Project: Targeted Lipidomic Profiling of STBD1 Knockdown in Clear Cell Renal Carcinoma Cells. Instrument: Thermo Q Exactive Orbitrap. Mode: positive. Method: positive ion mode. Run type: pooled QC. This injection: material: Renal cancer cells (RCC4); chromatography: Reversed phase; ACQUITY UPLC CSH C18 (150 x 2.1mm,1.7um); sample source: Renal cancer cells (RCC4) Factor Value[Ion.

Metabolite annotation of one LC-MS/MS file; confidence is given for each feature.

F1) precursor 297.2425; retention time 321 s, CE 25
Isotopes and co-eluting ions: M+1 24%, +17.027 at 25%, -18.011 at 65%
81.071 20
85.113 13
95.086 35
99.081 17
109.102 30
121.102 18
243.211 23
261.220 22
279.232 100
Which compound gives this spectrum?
Composition C18H33O3+; not identified further. Estimated probability 1.00.
Peak assignments: 81.071 = C6H9+; 95.086 = C7H11+; 99.081 = C6H11O+ (C12H22O2 lost); 109.102 = C8H13+ (C10H20O3 lost); 121.102 = C9H13+ (C9H20O3 lost); 243.211 = C18H27+ (3 H2O lost); 279.232 = C18H31O2+ (H2O lost)

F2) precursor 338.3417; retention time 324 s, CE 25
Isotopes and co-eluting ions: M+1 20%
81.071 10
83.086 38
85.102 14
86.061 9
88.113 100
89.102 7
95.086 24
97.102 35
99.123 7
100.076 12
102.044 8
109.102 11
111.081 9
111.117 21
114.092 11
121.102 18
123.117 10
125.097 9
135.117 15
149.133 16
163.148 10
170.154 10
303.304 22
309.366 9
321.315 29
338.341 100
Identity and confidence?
Composition C22H44NO+; not identified further. Likely class: Fatty Acyls. Estimated probability 1.00.
Peak assignments: 81.071 = C6H9+; 83.086 = C6H11+; 85.102 = C6H13+; 86.061 = C4H8NO+; 88.113 = C5H14N+; 95.086 = C7H11+; 97.102 = C7H13+; 100.076 = C5H10NO+; 109.102 = C8H13+; 111.081 = C7H11O+; 111.117 = C8H15+; 114.092 = C6H12NO+; 121.102 = C9H13+; 123.117 = C9H15+; 125.097 = C8H13O+; 135.117 = C10H15+; 149.133 = C11H17+ (C11H27NO lost); 163.148 = C12H19+ (C10H25NO lost); 170.154 = C10H20NO+ (C12H24 lost); 338.341 = C22H44NO+ (precursor)

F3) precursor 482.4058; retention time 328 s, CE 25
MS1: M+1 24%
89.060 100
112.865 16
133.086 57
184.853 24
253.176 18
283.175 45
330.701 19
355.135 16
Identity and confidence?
Ion C25H56NO7+, likely [M+NH4]+ of C25H52O7; structure open. Likely class: Organooxygen compounds. Estimated probability 0.95.
Possible structures for C25H52O7 [M+NH4]+ (probability): CCCCCCCCCCCCCOCCOCCOCCOCCOCCOCCO, p=0.30; CCCCCCCCCCCC(C)OCCOCCOCCOCCOCCOCCO (in silico), p=0.04; CC(C)CCCCCCCCCCOCCOCCOCCOCCOCCOCCO, p=0.03; something else, p=0.63

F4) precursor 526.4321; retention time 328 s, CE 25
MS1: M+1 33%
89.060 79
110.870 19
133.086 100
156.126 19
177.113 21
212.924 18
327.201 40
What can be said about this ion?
Ion C27H60NO8+, likely [M+NH4]+ of C27H56O8; structure open. Likely class: Organooxygen compounds. Estimated probability 0.96.
Possible structures for C27H56O8 [M+NH4]+ (probability): CCCCCCCCCCCCCOCCOCCOCCOCCOCCOCCOCCO, p=0.19; CCCCCCCCCCCC(C)OCCOCCOCCOCCOCCOCCOCCO (in silico), p=0.10; something else, p=0.71

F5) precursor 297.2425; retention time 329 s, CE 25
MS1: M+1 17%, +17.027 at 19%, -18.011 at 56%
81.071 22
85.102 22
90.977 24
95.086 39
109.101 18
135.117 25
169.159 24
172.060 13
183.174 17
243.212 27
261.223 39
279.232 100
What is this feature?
Composition C18H33O3+; not identified further. Estimated probability 1.00.
Peak assignments: 81.071 = C6H9+; 85.102 = C6H13+; 95.086 = C7H11+; 109.101 = C8H13+ (C10H20O3 lost); 135.117 = C10H15+ (C8H18O3 lost); 169.159 = C11H21O+ (C7H12O2 lost); 183.174 = C12H23O+ (C6H10O2 lost); 243.212 = C18H27+ (3 H2O lost); 261.223 = C18H29O+ (2 H2O lost); 279.232 = C18H31O2+ (H2O lost)

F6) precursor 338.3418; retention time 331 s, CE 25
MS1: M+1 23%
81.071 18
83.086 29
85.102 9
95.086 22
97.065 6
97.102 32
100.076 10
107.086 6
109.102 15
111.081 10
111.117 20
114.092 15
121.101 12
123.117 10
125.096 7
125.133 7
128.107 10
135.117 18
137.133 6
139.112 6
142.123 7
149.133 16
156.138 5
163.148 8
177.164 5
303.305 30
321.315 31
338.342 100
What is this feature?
Composition C22H44NO+; not identified further. Likely class: Fatty Acyls. Possibly formed in the source. Estimated probability 1.00.
Peak assignments: 81.071 = C6H9+; 83.086 = C6H11+; 85.102 = C6H13+; 95.086 = C7H11+; 97.065 = C6H9O+; 97.102 = C7H13+; 100.076 = C5H10NO+; 107.086 = C8H11+; 109.102 = C8H13+; 111.081 = C7H11O+; 111.117 = C8H15+; 114.092 = C6H12NO+; 121.101 = C9H13+; 123.117 = C9H15+; 125.096 = C8H13O+; 125.133 = C9H17+; 128.107 = C7H14NO+; 135.117 = C10H15+; 137.133 = C10H17+; 139.112 = C9H15O+ (C13H29N lost); 142.123 = C8H16NO+ (C14H28 lost); 149.133 = C11H17+ (C11H27NO lost); 156.138 = C9H18NO+ (C13H26 lost); 163.148 = C12H19+ (C10H25NO lost); 177.164 = C13H21+ (C9H23NO lost); 338.342 = C22H44NO+ (precursor)

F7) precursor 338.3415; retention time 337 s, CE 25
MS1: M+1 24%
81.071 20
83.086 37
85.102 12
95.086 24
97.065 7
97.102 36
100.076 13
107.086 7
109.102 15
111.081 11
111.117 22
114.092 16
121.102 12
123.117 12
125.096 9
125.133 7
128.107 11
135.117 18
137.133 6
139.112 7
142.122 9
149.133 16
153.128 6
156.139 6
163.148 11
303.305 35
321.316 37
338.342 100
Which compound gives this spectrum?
Composition C22H44NO+; not identified further. Likely class: Fatty Acyls. Possibly formed in the source. Estimated probability 1.00.
Peak assignments: 81.071 = C6H9+; 83.086 = C6H11+; 85.102 = C6H13+; 95.086 = C7H11+; 97.065 = C6H9O+; 97.102 = C7H13+; 100.076 = C5H10NO+; 107.086 = C8H11+; 109.102 = C8H13+; 111.081 = C7H11O+; 111.117 = C8H15+; 114.092 = C6H12NO+; 121.102 = C9H13+; 123.117 = C9H15+; 125.096 = C8H13O+; 125.133 = C9H17+; 128.107 = C7H14NO+; 135.117 = C10H15+; 137.133 = C10H17+; 139.112 = C9H15O+ (C13H29N lost); 149.133 = C11H17+ (C11H27NO lost); 153.128 = C10H17O+ (C12H27N lost); 156.139 = C9H18NO+ (C13H26 lost); 163.148 = C12H19+ (C10H25NO lost); 321.316 = C22H41O+ (NH3 lost); 338.342 = C22H44NO+ (precursor)

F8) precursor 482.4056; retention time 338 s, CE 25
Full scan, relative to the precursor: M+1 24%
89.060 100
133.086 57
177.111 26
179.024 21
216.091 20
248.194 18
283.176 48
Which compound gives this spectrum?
Ion C25H56NO7+, likely [M+NH4]+ of C25H52O7; structure open. Likely class: Organooxygen compounds. Estimated probability 0.91.
Possible structures for C25H52O7 [M+NH4]+ (probability): CCCCCCCCCCCCCOCCOCCOCCOCCOCCOCCO, p=0.28; CCCCCCCCCCCC(C)OCCOCCOCCOCCOCCOCCO (in silico), p=0.06; something else, p=0.66
Peak assignments: 283.176 = C12H27O7+ (C13H29N lost)

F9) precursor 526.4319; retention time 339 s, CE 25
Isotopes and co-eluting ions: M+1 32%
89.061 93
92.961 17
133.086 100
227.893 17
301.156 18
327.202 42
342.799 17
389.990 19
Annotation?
Ion C27H60NO8+, likely [M+NH4]+ of C27H56O8; structure open. Likely class: Organooxygen compounds. Estimated probability 0.95.
Possible structures for C27H56O8 [M+NH4]+ (probability): CCCCCCCCCCCCCOCCOCCOCCOCCOCCOCCOCCO, p=0.30; CC(C)CCCCCCCCCCOCCOCCOCCOCCOCCOCCOCCO, p=0.07; CCCCCCCCCCCC(C)OCCOCCOCCOCCOCCOCCOCCO (in silico), p=0.04; something else, p=0.59
Peak assignments: 327.202 = C14H31O8+ (C13H29N lost)

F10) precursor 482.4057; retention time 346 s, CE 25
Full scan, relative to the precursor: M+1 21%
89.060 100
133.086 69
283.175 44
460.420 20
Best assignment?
Ion C25H56NO7+, likely [M+NH4]+ of C25H52O7; structure open. Estimated probability 0.98.
Possible structures for C25H52O7 [M+NH4]+ (probability): CCCCCCCCCCCCCOCCOCCOCCOCCOCCOCCO, p=0.30; CCCCCCCCCCCC(C)OCCOCCOCCOCCOCCOCCO (in silico), p=0.04; CC(C)CCCCCCCCCCOCCOCCOCCOCCOCCOCCO, p=0.03; something else, p=0.63

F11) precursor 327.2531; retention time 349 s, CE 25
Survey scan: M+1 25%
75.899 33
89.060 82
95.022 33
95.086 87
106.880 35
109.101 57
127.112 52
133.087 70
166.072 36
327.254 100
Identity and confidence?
Composition C19H35O4+; not identified further. Estimated probability 1.00.
Peak assignments: 95.086 = C7H11+; 109.101 = C8H13+; 127.112 = C8H15O+; 327.254 = C19H35O4+ (precursor)

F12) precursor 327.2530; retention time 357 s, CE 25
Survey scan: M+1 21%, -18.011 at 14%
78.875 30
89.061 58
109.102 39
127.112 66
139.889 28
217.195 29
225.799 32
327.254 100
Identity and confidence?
Ion C19H35O4+, likely [M+H]+ of C19H34O4; structure open. Estimated probability 0.91.
Peak assignments: 109.102 = C8H13+; 127.112 = C8H15O+; 217.195 = C16H25+ (C3H10O4 lost); 327.254 = C19H35O4+ (precursor)

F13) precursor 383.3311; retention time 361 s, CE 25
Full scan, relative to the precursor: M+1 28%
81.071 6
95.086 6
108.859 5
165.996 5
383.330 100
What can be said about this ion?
Composition C27H43O+; not identified further. Likely class: Steroids and steroid derivatives. Estimated probability 0.91.
Possible structures for C27H42O [M+H]+ (probability): 3,5-cholestadien-7-one, CC(C)CCCC(C)C1CCC2C3C(=O)C=C4C=CCCC4(C)C3CCC12C, p=0.44; CC(C)CCCC(C)C1CCC2C3C(C=O)=C4C=CCCC4(C)C3CCC12C, p=0.09; something else, p=0.47
Peak assignments: 81.071 = C6H9+; 95.086 = C7H11+; 383.330 = C27H43O+ (precursor)

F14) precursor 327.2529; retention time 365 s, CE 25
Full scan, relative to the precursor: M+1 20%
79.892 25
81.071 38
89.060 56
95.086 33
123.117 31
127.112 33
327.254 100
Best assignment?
Ion formula probably C19H35O4+. Estimated probability 0.65.
Peak assignments: 81.071 = C6H9+; 95.086 = C7H11+; 123.117 = C9H15+; 127.112 = C8H15O+; 327.254 = C19H35O4+ (precursor)

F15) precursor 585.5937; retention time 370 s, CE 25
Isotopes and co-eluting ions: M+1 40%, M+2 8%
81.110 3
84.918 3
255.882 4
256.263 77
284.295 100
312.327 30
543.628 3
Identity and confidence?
No confident match or formula.

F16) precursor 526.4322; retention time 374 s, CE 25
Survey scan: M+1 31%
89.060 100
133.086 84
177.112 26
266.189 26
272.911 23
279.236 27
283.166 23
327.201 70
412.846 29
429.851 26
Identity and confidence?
Ion C27H60NO8+, likely [M+NH4]+ of C27H56O8; structure open. Likely class: Organooxygen compounds. Estimated probability 0.93.
Possible structures for C27H56O8 [M+NH4]+ (probability): CCCCCCCCCCCCCOCCOCCOCCOCCOCCOCCOCCO, p=0.19; CCCCCCCCCCCC(C)OCCOCCOCCOCCOCCOCCOCCO (in silico), p=0.10; something else, p=0.71
Peak assignments: 266.189 = C16H26O3+•

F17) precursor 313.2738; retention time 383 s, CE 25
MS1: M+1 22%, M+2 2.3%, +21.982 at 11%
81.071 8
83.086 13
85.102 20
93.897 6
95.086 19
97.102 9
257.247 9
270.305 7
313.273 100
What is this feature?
Composition C19H37O3+; not identified further. Estimated probability 1.00.
Peak assignments: 81.071 = C6H9+; 83.086 = C6H11+; 85.102 = C6H13+; 95.086 = C7H11+; 97.102 = C7H13+; 313.273 = C19H37O3+ (precursor)

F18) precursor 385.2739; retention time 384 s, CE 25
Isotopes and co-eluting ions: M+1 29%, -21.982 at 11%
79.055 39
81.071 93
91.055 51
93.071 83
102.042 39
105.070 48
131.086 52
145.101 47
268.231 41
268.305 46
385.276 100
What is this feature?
Composition C25H37O3+; not identified further. Estimated probability 0.98.
Peak assignments: 79.055 = C6H7+; 81.071 = C6H9+; 91.055 = C7H7+; 93.071 = C7H9+; 105.070 = C8H9+; 131.086 = C10H11+; 145.101 = C11H13+; 385.276 = C25H37O3+ (precursor)

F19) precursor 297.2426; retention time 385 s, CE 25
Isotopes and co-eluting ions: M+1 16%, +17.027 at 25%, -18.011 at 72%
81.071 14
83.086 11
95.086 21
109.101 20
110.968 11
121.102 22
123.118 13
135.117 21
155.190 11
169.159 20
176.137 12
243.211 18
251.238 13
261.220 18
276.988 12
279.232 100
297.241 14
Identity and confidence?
Composition C18H33O3+; not identified further. Estimated probability 1.00.
Peak assignments: 81.071 = C6H9+; 83.086 = C6H11+; 95.086 = C7H11+; 109.101 = C8H13+ (C10H20O3 lost); 121.102 = C9H13+ (C9H20O3 lost); 123.118 = C9H15+ (C9H18O3 lost); 135.117 = C10H15+ (C8H18O3 lost); 169.159 = C11H21O+ (C7H12O2 lost); 243.211 = C18H27+ (3 H2O lost); 251.238 = C17H31O+ (CH2O2 lost); 279.232 = C18H31O2+ (H2O lost); 297.241 = C18H33O3+ (precursor)

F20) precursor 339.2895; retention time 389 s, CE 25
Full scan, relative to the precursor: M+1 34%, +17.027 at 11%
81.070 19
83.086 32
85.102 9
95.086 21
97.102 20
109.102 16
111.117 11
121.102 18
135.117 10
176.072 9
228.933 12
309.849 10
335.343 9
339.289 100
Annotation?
Composition C21H39O3+; not identified further. Likely class: Glycerolipids. Estimated probability 1.00.
Peak assignments: 81.070 = C6H9+; 83.086 = C6H11+; 85.102 = C6H13+; 95.086 = C7H11+; 97.102 = C7H13+; 109.102 = C8H13+; 111.117 = C8H15+; 121.102 = C9H13+; 135.117 = C10H15+; 339.289 = C21H39O3+ (precursor)

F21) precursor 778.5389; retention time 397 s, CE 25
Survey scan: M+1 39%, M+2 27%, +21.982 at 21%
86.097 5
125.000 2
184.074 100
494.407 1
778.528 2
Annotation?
Ion C44H77NO8P+, likely [M+H]+ of C44H76NO8P; structure open. Estimated probability 0.97.
Peak assignments: 86.097 = C5H12N+; 184.074 = C5H15NO4P+

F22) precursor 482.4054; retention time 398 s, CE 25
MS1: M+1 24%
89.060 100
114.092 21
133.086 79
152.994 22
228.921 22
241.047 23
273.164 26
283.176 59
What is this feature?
Composition C25H56NO7+; not identified further. Estimated probability 1.00.
Peak assignments: 283.176 = C12H27O7+ (C13H29N lost)
